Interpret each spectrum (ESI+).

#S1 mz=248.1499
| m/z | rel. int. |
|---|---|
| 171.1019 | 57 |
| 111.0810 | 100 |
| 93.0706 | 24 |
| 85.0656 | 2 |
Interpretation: Ion C11H22NO5+, likely [M+NH4]+ of C11H18O5; structure open. Eluted at 677 s.
Fragment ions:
  93.0706 C7H9+
  111.0810 C7H11O+
  171.1019 C9H15O3+ (loss of C2H7NO2)
Candidates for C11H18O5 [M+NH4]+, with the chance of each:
  [(2S,3R,6S)-3-acetyloxy-6-methyloxan-2-yl]methyl acetate, CC(=O)OCC1OC(C)CCC1OC(C)=O (0.06)
  CC(=O)OC1CC(C)OC(C)C1OC(C)=O (in silico) (0.03)
  [(2S,4R)-4-acetyloxy-6-methyloxan-2-yl]methyl acetate, CC(=O)OCC1CC(OC(C)=O)CC(C)O1 (0.03)
  not listed (0.88)

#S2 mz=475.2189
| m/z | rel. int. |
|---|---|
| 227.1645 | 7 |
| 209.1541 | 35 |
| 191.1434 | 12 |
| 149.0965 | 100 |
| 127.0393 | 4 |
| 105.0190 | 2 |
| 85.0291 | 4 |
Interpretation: Composition C22H35O11+; not identified further. Eluted at 682 s.
Fragment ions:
  85.0291 C4H5O2+
  127.0393 C6H7O3+
  149.0965 C10H13O+
  191.1434 C13H19O+
  209.1541 C13H21O2+
  227.1645 C13H23O3+

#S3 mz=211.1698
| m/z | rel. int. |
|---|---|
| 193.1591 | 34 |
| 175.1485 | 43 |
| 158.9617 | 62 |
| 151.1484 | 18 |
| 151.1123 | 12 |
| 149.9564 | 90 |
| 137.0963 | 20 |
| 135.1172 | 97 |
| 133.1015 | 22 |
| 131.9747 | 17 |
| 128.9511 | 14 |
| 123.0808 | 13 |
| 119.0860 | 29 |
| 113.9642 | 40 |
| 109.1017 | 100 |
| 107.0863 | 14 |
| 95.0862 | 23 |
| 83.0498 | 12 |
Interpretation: Composition C13H23O2+; not identified further. May be an in-source fragment. Eluted at 687 s.
Fragment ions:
  83.0498 C5H7O+
  95.0862 C7H11+
  107.0863 C8H11+
  109.1017 C8H13+
  123.0808 C8H11O+ (loss of C5H12O)
  133.1015 C10H13+ (loss of C3H10O2)
  135.1172 C10H15+ (loss of C3H8O2)
  137.0963 C9H13O+ (loss of C4H10O)
  151.1123 C10H15O+ (loss of C3H8O)
  151.1484 C11H19+ (loss of C2H4O2)
  175.1485 C13H19+ (loss of 2 H2O)
  193.1591 C13H21O+ (loss of H2O)

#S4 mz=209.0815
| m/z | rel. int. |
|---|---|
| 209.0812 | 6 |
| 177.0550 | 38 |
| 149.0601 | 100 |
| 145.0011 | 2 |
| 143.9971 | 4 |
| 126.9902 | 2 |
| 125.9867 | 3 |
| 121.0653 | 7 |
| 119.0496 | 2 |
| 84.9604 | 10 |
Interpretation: Composition C11H13O4+; not identified further. Eluted at 693 s.
Fragment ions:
  121.0653 C8H9O+ (loss of C3H4O3)
  149.0601 C9H9O2+ (loss of C2H4O2)
  177.0550 C10H9O3+ (loss of CH4O)
  209.0812 precursor

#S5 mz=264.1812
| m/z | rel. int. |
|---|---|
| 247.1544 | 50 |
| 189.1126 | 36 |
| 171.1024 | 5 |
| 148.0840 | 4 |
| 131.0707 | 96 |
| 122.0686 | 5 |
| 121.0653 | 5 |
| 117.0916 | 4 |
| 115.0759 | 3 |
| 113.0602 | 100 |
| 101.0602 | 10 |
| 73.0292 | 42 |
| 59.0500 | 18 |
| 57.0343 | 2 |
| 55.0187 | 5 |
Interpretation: Ion C12H26NO5+, likely [M+NH4]+ of C12H22O5; structure open. Eluted at 698 s.
Fragment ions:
  55.0187 C3H3O+
  59.0500 C3H7O+
  73.0292 C3H5O2+
  101.0602 C5H9O2+
  113.0602 C6H9O2+
  117.0916 C6H13O2+
  121.0653 C8H9O+
  131.0707 C6H11O3+
  171.1024 C9H15O3+ (loss of C3H11NO2)
  189.1126 C9H17O4+ (loss of C3H9NO)
  247.1544 C12H23O5+ (loss of NH3)

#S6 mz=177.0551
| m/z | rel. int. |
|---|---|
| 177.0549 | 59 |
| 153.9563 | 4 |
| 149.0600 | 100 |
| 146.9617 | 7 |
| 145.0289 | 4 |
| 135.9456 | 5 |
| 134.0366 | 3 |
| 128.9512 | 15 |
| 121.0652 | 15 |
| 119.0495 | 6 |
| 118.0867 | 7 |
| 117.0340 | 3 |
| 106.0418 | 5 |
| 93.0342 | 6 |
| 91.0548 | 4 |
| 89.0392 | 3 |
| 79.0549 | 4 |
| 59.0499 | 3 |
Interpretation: Composition C10H9O3+; not identified further. Eluted at 704 s.
Fragment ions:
  93.0342 C6H5O+ (loss of C4H4O2)
  119.0495 C8H7O+ (loss of C2H2O2)
  121.0652 C8H9O+ (loss of C2O2)
  145.0289 C9H5O2+ (loss of CH4O)
  149.0600 C9H9O2+ (loss of CO)
  177.0549 precursor

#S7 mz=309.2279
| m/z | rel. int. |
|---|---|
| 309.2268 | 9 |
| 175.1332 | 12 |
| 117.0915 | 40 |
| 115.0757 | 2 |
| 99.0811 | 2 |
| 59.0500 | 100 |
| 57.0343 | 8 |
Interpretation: Composition C15H33O6+; not identified further. Eluted at 716 s.
Fragment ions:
  57.0343 C3H5O+
  59.0500 C3H7O+
  117.0915 C6H13O2+
  175.1332 C9H19O3+
  309.2268 precursor

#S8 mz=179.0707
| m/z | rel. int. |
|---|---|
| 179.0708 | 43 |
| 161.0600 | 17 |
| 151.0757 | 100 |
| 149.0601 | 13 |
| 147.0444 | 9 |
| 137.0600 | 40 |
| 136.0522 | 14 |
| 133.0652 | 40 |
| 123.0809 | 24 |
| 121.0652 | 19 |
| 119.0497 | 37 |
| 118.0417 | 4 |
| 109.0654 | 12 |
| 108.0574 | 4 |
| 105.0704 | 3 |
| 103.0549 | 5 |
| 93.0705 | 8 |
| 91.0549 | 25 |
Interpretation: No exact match. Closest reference: 7,8-dihydroxy-3,5,7-trimethyl-8H-isochromen-6-one, CC1=CC2=C(C)C(=O)C(C)(O)C(O)C2=CO1 ([M+H-H2O]+ 205.0859), shifted by -26.0157 (-C2H2). That gives C10H11O3+. The formula is firmer than the structure. Eluted at 716 s.
Fragment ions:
  91.0549 C7H7+ (loss of C3H4O3)
  93.0705 C7H9+ (loss of C3H2O3)
  103.0549 C8H7+ (loss of C2H4O3)
  105.0704 C8H9+ (loss of C2H2O3)
  109.0654 C7H9O+ (loss of C3H2O2)
  119.0497 C8H7O+ (loss of C2H4O2)
  121.0652 C8H9O+ (loss of C2H2O2)
  123.0809 C8H11O+ (loss of C2O2)
  133.0652 C9H9O+ (loss of CH2O2)
  136.0522 C8H8O2+•
  137.0600 C8H9O2+ (loss of C2H2O)
  147.0444 C9H7O2+ (loss of CH4O)
  149.0601 C9H9O2+ (loss of CH2O)
  151.0757 C9H11O2+ (loss of CO)
  161.0600 C10H9O2+ (loss of H2O)
  179.0708 precursor

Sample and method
Organism or sample type: Piper betle
Acquired on: Q Exactive
Study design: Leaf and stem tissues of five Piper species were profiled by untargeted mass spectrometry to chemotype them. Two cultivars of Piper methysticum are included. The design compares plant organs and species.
Material: leaf
Title: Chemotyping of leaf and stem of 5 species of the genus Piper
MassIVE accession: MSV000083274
